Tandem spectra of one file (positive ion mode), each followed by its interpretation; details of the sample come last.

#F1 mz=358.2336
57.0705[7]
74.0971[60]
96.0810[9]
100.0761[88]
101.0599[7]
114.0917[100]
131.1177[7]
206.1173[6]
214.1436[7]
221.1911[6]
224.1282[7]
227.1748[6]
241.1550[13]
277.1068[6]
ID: Likely formula C17H31N3O5 ([M+H]+, ion C17H32N3O5+). Confidence 0.78. Observed at 164 s.
Assigned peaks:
- 241.1550 = C12H21N2O3+
- 224.1282 = C12H18NO3+
- 221.1911 = C15H25O+
- 214.1436 = C11H20NO3+
- 131.1177 = C6H15N2O+
- 114.0917 = C6H12NO+
- 101.0599 = C5H9O2+
- 100.0761 = C5H10NO+
- 96.0810 = C6H10N+
- 74.0971 = C4H12N+
- 57.0705 = C4H9+

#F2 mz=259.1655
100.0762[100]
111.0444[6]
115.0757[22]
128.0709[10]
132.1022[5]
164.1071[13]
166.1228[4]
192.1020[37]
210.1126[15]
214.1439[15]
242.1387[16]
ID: Composition C12H23N2O4+; not identified further. Confidence 1.00. Observed at 163 s.
Assigned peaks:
- 242.1387 = C12H20NO4+ (NH3 lost)
- 214.1439 = C11H20NO3+ (CH3NO lost)
- 210.1126 = C11H16NO3+ (CH7NO lost)
- 192.1020 = C11H14NO2+ (CH9NO2 lost)
- 166.1228 = C10H16NO+ (C2H7NO3 lost)
- 164.1071 = C10H14NO+ (C2H9NO3 lost)
- 132.1022 = C6H14NO2+
- 128.0709 = C6H10NO2+
- 115.0757 = C6H11O2+
- 111.0444 = C6H7O2+
- 100.0762 = C5H10NO+

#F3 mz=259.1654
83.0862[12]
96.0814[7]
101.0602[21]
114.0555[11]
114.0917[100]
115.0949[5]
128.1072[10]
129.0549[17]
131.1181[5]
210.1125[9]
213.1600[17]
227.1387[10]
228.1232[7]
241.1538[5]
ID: Composition C12H23N2O4+; not identified further. Confidence 1.00. Observed at 158 s.
Assigned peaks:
- 228.1232 = C11H18NO4+ (CH5N lost)
- 227.1387 = C11H19N2O3+ (CH4O lost)
- 213.1600 = C11H21N2O2+ (CH2O2 lost)
- 210.1125 = C11H16NO3+ (CH7NO lost)
- 131.1181 = C6H15N2O+
- 129.0549 = C6H9O3+
- 128.1072 = C7H14NO+
- 114.0917 = C6H12NO+
- 114.0555 = C5H8NO2+
- 101.0602 = C5H9O2+
- 96.0814 = C6H10N+
- 83.0862 = C6H11+

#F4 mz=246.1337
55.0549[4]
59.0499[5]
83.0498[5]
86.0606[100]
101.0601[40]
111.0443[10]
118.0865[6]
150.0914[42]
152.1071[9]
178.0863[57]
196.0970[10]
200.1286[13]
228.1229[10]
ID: Likely formula C11H19NO5 ([M+H]+, ion C11H20NO5+). Class: Carboxylic acids and derivatives. Confidence 0.99. Observed at 169 s.
Structure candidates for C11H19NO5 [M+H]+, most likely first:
- 6-[(4-methoxy-4-oxobutyl)amino]-6-oxohexanoic acid, COC(=O)CCCNC(=O)CCCCC(=O)O, p=0.17
- other, p=0.83
Assigned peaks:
- 228.1229 = C11H18NO4+ (H2O lost)
- 200.1286 = C10H18NO3+ (CH2O2 lost)
- 196.0970 = C10H14NO3+ (CH6O2 lost)
- 178.0863 = C10H12NO2+ (CH8O3 lost)
- 152.1071 = C9H14NO+ (C2H6O4 lost)
- 150.0914 = C9H12NO+ (C2H8O4 lost)
- 118.0865 = C5H12NO2+
- 111.0443 = C6H7O2+
- 101.0601 = C5H9O2+
- 86.0606 = C4H8NO+
- 83.0498 = C5H7O+
- 59.0499 = C3H7O+
- 55.0549 = C4H7+

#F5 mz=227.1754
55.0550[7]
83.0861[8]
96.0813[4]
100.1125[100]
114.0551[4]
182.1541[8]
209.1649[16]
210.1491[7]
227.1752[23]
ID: Composition C12H23N2O2+; not identified further. Possibly formed in the source. Confidence 0.99. Observed at 165 s.
Assigned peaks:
- 227.1752 = C12H23N2O2+ precursor
- 210.1491 = C12H20NO2+ (NH3 lost)
- 209.1649 = C12H21N2O+ (H2O lost)
- 182.1541 = C11H20NO+ (CH3NO lost)
- 114.0551 = C5H8NO2+
- 100.1125 = C6H14N+
- 96.0813 = C6H10N+
- 83.0861 = C6H11+
- 55.0550 = C4H7+

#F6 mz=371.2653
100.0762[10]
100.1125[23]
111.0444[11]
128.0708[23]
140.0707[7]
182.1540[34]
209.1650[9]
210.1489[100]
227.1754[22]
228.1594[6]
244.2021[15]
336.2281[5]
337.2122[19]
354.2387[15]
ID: Composition C18H35N4O4+; not identified further. Confidence 1.00. Observed at 166 s.
Assigned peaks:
- 354.2387 = C18H32N3O4+ (NH3 lost)
- 244.2021 = C12H26N3O2+
- 228.1594 = C12H22NO3+
- 227.1754 = C12H23N2O2+
- 210.1489 = C12H20NO2+
- 209.1650 = C12H21N2O+
- 182.1540 = C11H20NO+
- 140.0707 = C7H10NO2+
- 128.0708 = C6H10NO2+
- 111.0444 = C6H7O2+
- 100.1125 = C6H14N+
- 100.0762 = C5H10NO+

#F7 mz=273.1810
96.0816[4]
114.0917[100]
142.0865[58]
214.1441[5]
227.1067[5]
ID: Likely formula C13H24N2O4 ([M+H]+, ion C13H25N2O4+). Confidence 0.96. Observed at 163 s.
Structure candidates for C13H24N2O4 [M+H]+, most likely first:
- CNC(=O)CCCCC(=O)NCCCCCC(=O)O (in silico), p=0.15
- other, p=0.85
Assigned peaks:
- 214.1441 = C11H20NO3+ (C2H5NO lost)
- 142.0865 = C7H12NO2+
- 114.0917 = C6H12NO+
- 96.0816 = C6H10N+

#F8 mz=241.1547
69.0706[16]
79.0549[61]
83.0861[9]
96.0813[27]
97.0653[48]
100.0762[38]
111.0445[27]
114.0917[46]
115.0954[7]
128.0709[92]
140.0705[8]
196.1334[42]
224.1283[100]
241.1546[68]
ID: Composition C12H21N2O3+; not identified further. Confidence 0.97. Observed at 158 s.
Assigned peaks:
- 241.1546 = C12H21N2O3+ precursor
- 224.1283 = C12H18NO3+ (NH3 lost)
- 196.1334 = C11H18NO2+ (CH3NO lost)
- 140.0705 = C7H10NO2+
- 128.0709 = C6H10NO2+
- 114.0917 = C6H12NO+
- 111.0445 = C6H7O2+
- 100.0762 = C5H10NO+
- 97.0653 = C6H9O+
- 96.0813 = C6H10N+
- 83.0861 = C6H11+
- 79.0549 = C6H7+
- 69.0706 = C5H9+

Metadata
Source given for the study: environmental samples
Instrument: Q Exactive
Method: LC-MS/MS positive mode, Q Exactive
Material: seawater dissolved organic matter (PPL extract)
Setting: shipboard incubation experiment
Data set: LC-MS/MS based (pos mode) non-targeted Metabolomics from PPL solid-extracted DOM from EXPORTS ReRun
